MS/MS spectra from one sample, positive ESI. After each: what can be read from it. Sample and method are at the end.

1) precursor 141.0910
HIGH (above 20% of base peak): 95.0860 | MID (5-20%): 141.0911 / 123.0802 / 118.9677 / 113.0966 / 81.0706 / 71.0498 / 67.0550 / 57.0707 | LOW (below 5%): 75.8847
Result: Composition C8H13O2+; not identified further. Estimated probability 1.00. It comes off at 11.2 min.
Assigned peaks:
- m/z 57.0707 C4H9+ loss of C4H4O2
- m/z 67.0550 C5H7+ loss of C3H6O2
- m/z 71.0498 C4H7O+ loss of C4H6O
- m/z 81.0706 C6H9+ loss of C2H4O2
- m/z 95.0860 C7H11+ loss of CH2O2
- m/z 113.0966 C7H13O+ loss of CO
- m/z 123.0802 C8H11O+ loss of H2O
- m/z 141.0911 precursor

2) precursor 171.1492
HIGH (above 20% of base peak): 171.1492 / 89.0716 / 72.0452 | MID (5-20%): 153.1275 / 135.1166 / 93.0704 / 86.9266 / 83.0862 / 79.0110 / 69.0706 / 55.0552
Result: Likely formula C9H18N2O ([M+H]+, ion C9H19N2O+). Estimated probability 0.90. It comes off at 11.4 min.
Assigned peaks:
- m/z 55.0552 C4H7+
- m/z 69.0706 C5H9+
- m/z 72.0452 C3H6NO+ loss of C6H13N
- m/z 83.0862 C6H11+ loss of C3H8N2O
- m/z 89.0716 C3H9N2O+ loss of C6H10
- m/z 93.0704 C7H9+ loss of C2H10N2O
- m/z 171.1492 precursor
Candidates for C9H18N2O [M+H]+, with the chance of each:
- 3-Cyclohexyl-1,1-dimethylurea, CN(C)C(=O)NC1CCCCC1: 0.49
- other: 0.51

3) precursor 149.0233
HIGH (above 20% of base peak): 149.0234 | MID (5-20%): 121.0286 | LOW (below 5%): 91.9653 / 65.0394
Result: Composition C8H5O3+; not identified further. Estimated probability 0.99. It comes off at 12.0 min.
Assigned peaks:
- m/z 65.0394 C5H5+ loss of C3O3
- m/z 121.0286 C7H5O2+ loss of CO
- m/z 149.0234 precursor

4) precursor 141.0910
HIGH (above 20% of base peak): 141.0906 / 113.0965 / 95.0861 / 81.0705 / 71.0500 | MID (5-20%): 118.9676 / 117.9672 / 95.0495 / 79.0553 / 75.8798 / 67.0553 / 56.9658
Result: Composition C8H13O2+; not identified further. Estimated probability 1.00. It comes off at 12.0 min.
Assigned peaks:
- m/z 67.0553 C5H7+ loss of C3H6O2
- m/z 71.0500 C4H7O+ loss of C4H6O
- m/z 79.0553 C6H7+ loss of C2H6O2
- m/z 81.0705 C6H9+ loss of C2H4O2
- m/z 95.0495 C6H7O+ loss of C2H6O
- m/z 95.0861 C7H11+ loss of CH2O2
- m/z 113.0965 C7H13O+ loss of CO
- m/z 141.0906 precursor
Candidates, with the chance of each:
- 5-Oxooctanoic acid, CCCC(=O)CCCC(=O)O as [M+H-H2O]+: 0.09
- 4-methyl-5-propyl-3H-furan-2-one, CCCC1=C(C)CC(=O)O1 as [M+H]+: 0.04
- 2,2,4,4-Tetramethylcyclobutanedione, CC1(C)C(=O)C(C)(C)C1=O as [M+H]+: 0.04
- other: 0.83

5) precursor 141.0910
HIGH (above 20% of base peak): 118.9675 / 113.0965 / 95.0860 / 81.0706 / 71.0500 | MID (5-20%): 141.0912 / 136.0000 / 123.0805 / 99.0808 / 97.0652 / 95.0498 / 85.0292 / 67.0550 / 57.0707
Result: Composition C8H13O2+; not identified further. Estimated probability 1.00. It comes off at 12.4 min.
Assigned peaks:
- m/z 57.0707 C4H9+ loss of C4H4O2
- m/z 67.0550 C5H7+ loss of C3H6O2
- m/z 71.0500 C4H7O+ loss of C4H6O
- m/z 81.0706 C6H9+ loss of C2H4O2
- m/z 85.0292 C4H5O2+ loss of C4H8
- m/z 95.0498 C6H7O+ loss of C2H6O
- m/z 95.0860 C7H11+ loss of CH2O2
- m/z 97.0652 C6H9O+ loss of C2H4O
- m/z 99.0808 C6H11O+ loss of C2H2O
- m/z 113.0965 C7H13O+ loss of CO
- m/z 123.0805 C8H11O+ loss of H2O
- m/z 141.0912 precursor
Candidates, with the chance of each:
- 5-Oxooctanoic acid, CCCC(=O)CCCC(=O)O as [M+H-H2O]+: 0.09
- 4-methyl-5-propyl-3H-furan-2-one, CCCC1=C(C)CC(=O)O1 as [M+H]+: 0.04
- 2,2,4,4-Tetramethylcyclobutanedione, CC1(C)C(=O)C(C)(C)C1=O as [M+H]+: 0.04
- other: 0.83

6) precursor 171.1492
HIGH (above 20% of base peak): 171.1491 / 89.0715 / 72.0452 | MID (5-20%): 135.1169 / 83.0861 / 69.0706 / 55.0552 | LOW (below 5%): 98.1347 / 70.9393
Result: Likely formula C9H18N2O ([M+H]+, ion C9H19N2O+). Estimated probability 0.91. It comes off at 12.6 min.
Assigned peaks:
- m/z 55.0552 C4H7+
- m/z 69.0706 C5H9+
- m/z 72.0452 C3H6NO+ loss of C6H13N
- m/z 83.0861 C6H11+ loss of C3H8N2O
- m/z 89.0715 C3H9N2O+ loss of C6H10
- m/z 171.1491 precursor
Candidates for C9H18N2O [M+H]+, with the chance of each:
- 3-Cyclohexyl-1,1-dimethylurea, CN(C)C(=O)NC1CCCCC1: 0.49
- other: 0.51

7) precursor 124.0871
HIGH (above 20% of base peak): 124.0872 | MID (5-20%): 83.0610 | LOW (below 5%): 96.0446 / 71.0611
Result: Composition C6H10N3+; not identified further. Estimated probability 0.92. It comes off at 13.2 min.
Assigned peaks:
- m/z 71.0611 C3H7N2+ loss of C3H3N
- m/z 83.0610 C4H7N2+ loss of C2H3N
- m/z 124.0872 precursor

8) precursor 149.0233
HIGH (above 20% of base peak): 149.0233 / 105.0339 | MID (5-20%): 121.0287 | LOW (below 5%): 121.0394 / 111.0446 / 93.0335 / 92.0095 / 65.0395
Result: Composition C8H5O3+; not identified further. Estimated probability 1.00. It comes off at 15.0 min.
Assigned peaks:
- m/z 65.0395 C5H5+ loss of C3O3
- m/z 93.0335 C6H5O+ loss of C2O2
- m/z 105.0339 C7H5O+ loss of CO2
- m/z 121.0287 C7H5O2+ loss of CO
- m/z 149.0233 precursor

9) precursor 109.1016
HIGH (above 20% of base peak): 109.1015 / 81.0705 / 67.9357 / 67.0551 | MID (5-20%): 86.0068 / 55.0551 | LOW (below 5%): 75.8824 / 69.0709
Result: Composition C8H13+; not identified further. Estimated probability 1.00. It comes off at 15.1 min.
Assigned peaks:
- m/z 55.0551 C4H7+ loss of C4H6
- m/z 67.0551 C5H7+ loss of C3H6
- m/z 81.0705 C6H9+ loss of C2H4
- m/z 109.1015 precursor

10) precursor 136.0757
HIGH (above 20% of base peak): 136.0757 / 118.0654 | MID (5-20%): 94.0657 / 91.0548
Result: Composition C8H10NO+; not identified further. Estimated probability 1.00. It comes off at 15.2 min.
Assigned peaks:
- m/z 91.0548 C7H7+ loss of CH3NO
- m/z 94.0657 C6H8N+ loss of C2H2O
- m/z 118.0654 C8H8N+ loss of H2O
- m/z 136.0757 precursor

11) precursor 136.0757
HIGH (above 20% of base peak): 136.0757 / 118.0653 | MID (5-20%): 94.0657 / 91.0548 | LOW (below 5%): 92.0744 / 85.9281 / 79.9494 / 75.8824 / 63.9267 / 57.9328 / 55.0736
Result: Composition C8H10NO+; not identified further. Estimated probability 1.00. It comes off at 15.4 min.
Assigned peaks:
- m/z 91.0548 C7H7+ loss of CH3NO
- m/z 94.0657 C6H8N+ loss of C2H2O
- m/z 118.0653 C8H8N+ loss of H2O
- m/z 136.0757 precursor

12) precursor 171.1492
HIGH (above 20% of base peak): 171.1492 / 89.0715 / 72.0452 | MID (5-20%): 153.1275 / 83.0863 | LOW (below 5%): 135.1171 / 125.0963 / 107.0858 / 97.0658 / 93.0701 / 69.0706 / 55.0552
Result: Likely formula C9H18N2O ([M+H]+, ion C9H19N2O+). Estimated probability 0.91. It comes off at 15.6 min.
Assigned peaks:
- m/z 55.0552 C4H7+
- m/z 69.0706 C5H9+
- m/z 72.0452 C3H6NO+ loss of C6H13N
- m/z 83.0863 C6H11+ loss of C3H8N2O
- m/z 89.0715 C3H9N2O+ loss of C6H10
- m/z 93.0701 C7H9+ loss of C2H10N2O
- m/z 97.0658 C6H9O+ loss of C3H10N2
- m/z 107.0858 C8H11+ loss of CH8N2O
- m/z 125.0963 C8H13O+ loss of CH6N2
- m/z 171.1492 precursor
Candidates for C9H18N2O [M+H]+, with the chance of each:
- 3-Cyclohexyl-1,1-dimethylurea, CN(C)C(=O)NC1CCCCC1: 0.49
- other: 0.51

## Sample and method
Mass spectrometer: Q Exactive
Method: iterative inclusion list acquisition
Material: sewage sludge
Dataset: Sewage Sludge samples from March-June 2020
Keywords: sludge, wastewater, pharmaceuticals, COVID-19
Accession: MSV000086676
